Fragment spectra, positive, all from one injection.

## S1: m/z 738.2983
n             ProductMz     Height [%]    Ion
1             71.0498       4             C4H7O+
2             85.0289       10            C4H5O2+
3             129.0547      7             C6H9O3+
4             163.0389      100           C9H7O3+
5             299.1502      3
6             325.0916      26            C15H17O8+
7             509.2722      7
What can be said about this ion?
Ion C35H48NO16+, likely [M+NH4]+ of C35H44O16; structure open. Confidence 0.91. RT = 352 s

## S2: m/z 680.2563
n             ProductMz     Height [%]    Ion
1             71.0498       6             C4H7O+
2             85.0290       8             C4H5O2+
3             109.0287      4
4             127.0390      6             C6H7O3+
5             129.0543      4
6             147.0441      100           C9H7O2+
7             165.0547      11            C9H9O3+
8             225.9003      3
9             335.7935      3
10            362.7162      3
11            395.0979      39            C18H19O10+
12            608.3126      4
Which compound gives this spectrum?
Ion C32H42NO15+, likely [M+NH4]+ of C32H38O15; structure open. Confidence 0.98. RT = 352 s

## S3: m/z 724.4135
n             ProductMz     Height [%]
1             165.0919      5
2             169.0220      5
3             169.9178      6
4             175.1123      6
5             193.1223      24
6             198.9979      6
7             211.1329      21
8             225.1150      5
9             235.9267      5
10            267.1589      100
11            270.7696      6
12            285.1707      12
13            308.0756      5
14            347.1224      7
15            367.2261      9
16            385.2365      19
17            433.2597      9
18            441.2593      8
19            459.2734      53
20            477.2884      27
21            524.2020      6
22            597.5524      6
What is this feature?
No annotation. RT = 355 s

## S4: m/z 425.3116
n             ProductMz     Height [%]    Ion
1             57.0343       9             C3H5O+
2             59.0499       100           C3H7O+
3             99.0809       4             C6H11O+
4             117.0913      42            C6H13O2+
5             175.1333      10            C9H19O3+
6             216.1569      3
7             233.1757      4             C12H25O4+
8             336.6857      3
Identity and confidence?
[M+H]+, C21H44O8, CC(O)COC(C)COC(C)COC(C)COC(C)COC(C)COC(C)CO, PPG (7) [level 2] Regioisomers cannot be ruled out by MS2. (Organic oxygen compounds > Organooxygen compounds). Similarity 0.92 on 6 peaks. RT = 368 s

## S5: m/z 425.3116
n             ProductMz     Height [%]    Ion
1             57.0342       6             C3H5O+
2             59.0499       100           C3H7O+
3             101.0966      4
4             117.0913      43            C6H13O2+
5             175.1327      15            C9H19O3+
Annotation?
PPG (7), CC(O)COC(C)COC(C)COC(C)COC(C)COC(C)COC(C)CO; C21H44O8, [M+H]+. No standard was run. Class: Organooxygen compounds. Confidence 0.96. RT = 369 s.
Possible structures for C21H44O8 [M+H]+ (probability): PPG (7), CC(O)COC(C)COC(C)COC(C)COC(C)COC(C)COC(C)CO, p=0.96; other, p=0.04

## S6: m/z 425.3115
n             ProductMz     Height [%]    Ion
1             57.0343       7             C3H5O+
2             59.0499       100           C3H7O+
3             117.0913      43            C6H13O2+
4             175.1336      10            C9H19O3+
Identity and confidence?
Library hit: PPG (7); C21H44O8; [M+H]+; CC(O)COC(C)COC(C)COC(C)COC(C)COC(C)COC(C)CO. Isomers are not excluded. RT = 370 s

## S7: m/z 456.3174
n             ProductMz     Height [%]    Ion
1             59.0499       37            C3H7O+
2             103.0757      10            C5H11O2+
3             117.0913      10            C6H13O2+
4             131.0704      100           C6H11O3+
5             189.1126      5             C9H17O4+
6             336.6749      5
Which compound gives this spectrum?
Ion C21H46NO9+, likely [M+NH4]+ of C21H42O9; structure open. Class: Organooxygen compounds. Confidence 0.99. RT = 373 s.
Possible structures for C21H42O9 [M+NH4]+ (probability): CC(O)COC(C)COC(C)COC(C)COC(C)COC(C)COC(C)C(=O)O (in silico), p=0.15; CC(O)COC(C)COC(C)COC(C)COC(C)COC(C)COCCC(=O)O, p=0.05; other, p=0.80

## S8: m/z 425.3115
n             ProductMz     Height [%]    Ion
1             57.0343       9             C3H5O+
2             59.0499       100           C3H7O+
3             115.0754      3             C6H11O2+
4             117.0913      40            C6H13O2+
5             175.1328      14            C9H19O3+
Best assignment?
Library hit: PPG (7); C21H44O8; [M+H]+; CC(O)COC(C)COC(C)COC(C)COC(C)COC(C)COC(C)CO. Belongs to Organic oxygen compounds > Organooxygen compounds. RT = 373 s

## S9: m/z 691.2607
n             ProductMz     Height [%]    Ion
1             71.0498       3
2             85.0289       5             C4H5O2+
3             97.0288       3
4             163.0390      100           C9H7O3+
5             181.0494      3
6             193.0857      3
7             203.1066      22            C13H15O2+
8             221.1172      5             C13H17O3+
9             325.0928      17            C15H17O8+
10            336.6761      4
What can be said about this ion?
Tentative composition C34H43O15+. Confidence 0.88. RT = 373 s

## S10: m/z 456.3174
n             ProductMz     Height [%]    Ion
1             59.0499       37            C3H7O+
2             103.0757      10            C5H11O2+
3             117.0912      10            C6H13O2+
4             131.0704      100           C6H11O3+
5             175.1326      4             C9H19O3+
6             189.1124      5             C9H17O4+
What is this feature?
Ion C21H46NO9+, likely [M+NH4]+ of C21H42O9; structure open. Class: Organooxygen compounds. Confidence 0.99. RT = 373 s.
Possible structures for C21H42O9 [M+NH4]+ (probability): CC(O)COC(C)COC(C)COC(C)COC(C)COC(C)COC(C)C(=O)O (in silico), p=0.15; CC(O)COC(C)COC(C)COC(C)COC(C)COC(C)COCCC(=O)O, p=0.05; other, p=0.80

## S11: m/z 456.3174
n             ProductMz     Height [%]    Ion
1             59.0499       46            C3H7O+
2             103.0758      12            C5H11O2+
3             115.0758      3
4             117.0911      10            C6H13O2+
5             131.0704      100           C6H11O3+
6             175.1326      3
7             189.1122      4             C9H17O4+
What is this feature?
Ion C21H46NO9+, likely [M+NH4]+ of C21H42O9; structure open. Class: Organooxygen compounds. Confidence 0.99. RT = 374 s.
Possible structures for C21H42O9 [M+NH4]+ (probability): CC(O)COC(C)COC(C)COC(C)COC(C)COC(C)COC(C)C(=O)O (in silico), p=0.15; CC(O)COC(C)COC(C)COC(C)COC(C)COC(C)COCCC(=O)O, p=0.05; other, p=0.80

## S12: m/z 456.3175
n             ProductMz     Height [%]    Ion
1             59.0499       40            C3H7O+
2             103.0757      11            C5H11O2+
3             117.0911      8             C6H13O2+
4             131.0704      100           C6H11O3+
5             189.1122      5             C9H17O4+
Which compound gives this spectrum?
Ion C21H46NO9+, likely [M+NH4]+ of C21H42O9; structure open. Class: Organooxygen compounds. Confidence 0.99. RT = 376 s.
Possible structures for C21H42O9 [M+NH4]+ (probability): CC(O)COC(C)COC(C)COC(C)COC(C)COC(C)COC(C)C(=O)O (in silico), p=0.15; CC(O)COC(C)COC(C)COC(C)COC(C)COC(C)COCCC(=O)O, p=0.05; other, p=0.80

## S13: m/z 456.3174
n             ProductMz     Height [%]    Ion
1             59.0499       46            C3H7O+
2             103.0756      12            C5H11O2+
3             115.0756      4
4             117.0913      9             C6H13O2+
5             131.0704      100           C6H11O3+
6             189.1122      5             C9H17O4+
7             336.6634      4
Annotation?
Ion C21H46NO9+, likely [M+NH4]+ of C21H42O9; structure open. Class: Organooxygen compounds. Confidence 0.99. RT = 377 s.
Possible structures for C21H42O9 [M+NH4]+ (probability): CC(O)COC(C)COC(C)COC(C)COC(C)COC(C)COC(C)C(=O)O (in silico), p=0.15; CC(O)COC(C)COC(C)COC(C)COC(C)COC(C)COCCC(=O)O, p=0.05; other, p=0.80

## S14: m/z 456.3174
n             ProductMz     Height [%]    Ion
1             59.0499       39            C3H7O+
2             103.0757      15            C5H11O2+
3             117.0912      8             C6H13O2+
4             131.0704      100           C6H11O3+
5             175.1333      3
6             189.1122      6             C9H17O4+
Identity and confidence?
Ion C21H46NO9+, likely [M+NH4]+ of C21H42O9; structure open. Class: Organooxygen compounds. Confidence 0.99. RT = 378 s.
Possible structures for C21H42O9 [M+NH4]+ (probability): CC(O)COC(C)COC(C)COC(C)COC(C)COC(C)COC(C)C(=O)O (in silico), p=0.15; CC(O)COC(C)COC(C)COC(C)COC(C)COC(C)COCCC(=O)O, p=0.05; other, p=0.80

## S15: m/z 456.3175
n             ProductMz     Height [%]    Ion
1             59.0499       39            C3H7O+
2             103.0757      12            C5H11O2+
3             115.0756      3
4             117.0914      9             C6H13O2+
5             131.0704      100           C6H11O3+
6             189.1121      4             C9H17O4+
Best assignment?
Ion C21H46NO9+, likely [M+NH4]+ of C21H42O9; structure open. Confidence 0.99. RT = 378 s.
Possible structures for C21H42O9 [M+NH4]+ (probability): CC(O)COC(C)COC(C)COC(C)COC(C)COC(C)COC(C)C(=O)O (in silico), p=0.15; CC(O)COC(C)COC(C)COC(C)COC(C)COC(C)COCCC(=O)O, p=0.05; other, p=0.80

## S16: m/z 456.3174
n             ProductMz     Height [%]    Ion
1             59.0499       41            C3H7O+
2             103.0757      13            C5H11O2+
3             115.0755      3
4             117.0914      7             C6H13O2+
5             131.0703      100           C6H11O3+
6             175.1329      3
7             189.1134      4
Annotation?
Ion C21H46NO9+, likely [M+NH4]+ of C21H42O9; structure open. Class: Organooxygen compounds. Confidence 0.99. RT = 379 s.
Possible structures for C21H42O9 [M+NH4]+ (probability): CC(O)COC(C)COC(C)COC(C)COC(C)COC(C)COC(C)C(=O)O (in silico), p=0.15; CC(O)COC(C)COC(C)COC(C)COC(C)COC(C)COCCC(=O)O, p=0.05; other, p=0.80

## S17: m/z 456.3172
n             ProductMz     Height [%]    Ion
1             59.0499       41            C3H7O+
2             103.0757      12            C5H11O2+
3             115.0756      4             C6H11O2+
4             117.0913      9             C6H13O2+
5             131.0704      100           C6H11O3+
6             189.1119      5             C9H17O4+
Best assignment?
Ion C21H46NO9+, likely [M+NH4]+ of C21H42O9; structure open. Confidence 0.99. RT = 380 s.
Possible structures for C21H42O9 [M+NH4]+ (probability): CC(O)COC(C)COC(C)COC(C)COC(C)COC(C)COC(C)C(=O)O (in silico), p=0.15; CC(O)COC(C)COC(C)COC(C)COC(C)COC(C)COCCC(=O)O, p=0.05; other, p=0.80

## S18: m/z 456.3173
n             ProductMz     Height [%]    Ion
1             59.0499       49            C3H7O+
2             103.0759      20            C5H11O2+
3             115.0760      7             C6H11O2+
4             117.0916      10            C6H13O2+
5             131.0704      100           C6H11O3+
6             189.1129      8             C9H17O4+
7             214.2595      4
8             281.2299      3
9             415.2183      8
10            422.8369      4
What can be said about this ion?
Ion C21H46NO9+, likely [M+NH4]+ of C21H42O9; structure open. Class: Organooxygen compounds. Confidence 0.99. RT = 381 s.
Possible structures for C21H42O9 [M+NH4]+ (probability): CC(O)COC(C)COC(C)COC(C)COC(C)COC(C)COC(C)C(=O)O (in silico), p=0.15; CC(O)COC(C)COC(C)COC(C)COC(C)COC(C)COCCC(=O)O, p=0.05; other, p=0.80

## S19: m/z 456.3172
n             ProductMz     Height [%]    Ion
1             59.0499       41            C3H7O+
2             60.9272       3
3             103.0756      13            C5H11O2+
4             115.0757      8             C6H11O2+
5             117.0913      9             C6H13O2+
6             118.8470      4
7             131.0703      100           C6H11O3+
8             153.9630      4
9             158.8036      4
10            169.0297      4
11            175.1329      5             C9H19O3+
12            189.1114      4
13            331.4093      4
14            336.6783      10
15            336.7150      4
16            343.7363      4
Annotation?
Ion C21H46NO9+, likely [M+NH4]+ of C21H42O9; structure open. Class: Organooxygen compounds. Confidence 0.98. RT = 381 s.
Possible structures for C21H42O9 [M+NH4]+ (probability): CC(O)COC(C)COC(C)COC(C)COC(C)COC(C)COC(C)C(=O)O (in silico), p=0.15; CC(O)COC(C)COC(C)COC(C)COC(C)COC(C)COCCC(=O)O, p=0.05; other, p=0.80

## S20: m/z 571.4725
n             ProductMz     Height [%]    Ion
1             55.0551       17            C4H7+
2             57.0707       14            C4H9+
3             67.0549       16            C5H7+
4             69.0706       28            C5H9+
5             71.0862       11            C5H11+
6             79.0549       14            C6H7+
7             81.0705       19            C6H9+
8             83.0861       33            C6H11+
9             91.0548       7             C7H7+
10            93.0703       21            C7H9+
11            95.0860       28            C7H11+
12            97.1015       35            C7H13+
13            105.0704      7             C8H9+
14            107.0859      13            C8H11+
15            109.1015      13            C8H13+
16            111.1171      14            C8H15+
17            121.1013      23            C9H13+
18            133.1008      8             C10H13+
19            135.1169      17            C10H15+
20            149.1328      8             C11H17+
21            261.2209      9             C18H29O+
22            571.4719      100           precursor
What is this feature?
Ion formula C37H63O4+; adduct and structure open. Class: Glycerolipids. Confidence 0.99. RT = 432 s

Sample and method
Organism or sample type: Acanthus mollis
MS platform: Orbitrap Fusion
Sample: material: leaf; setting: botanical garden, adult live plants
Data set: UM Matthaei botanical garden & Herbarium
Tags: Plant peptides
Repository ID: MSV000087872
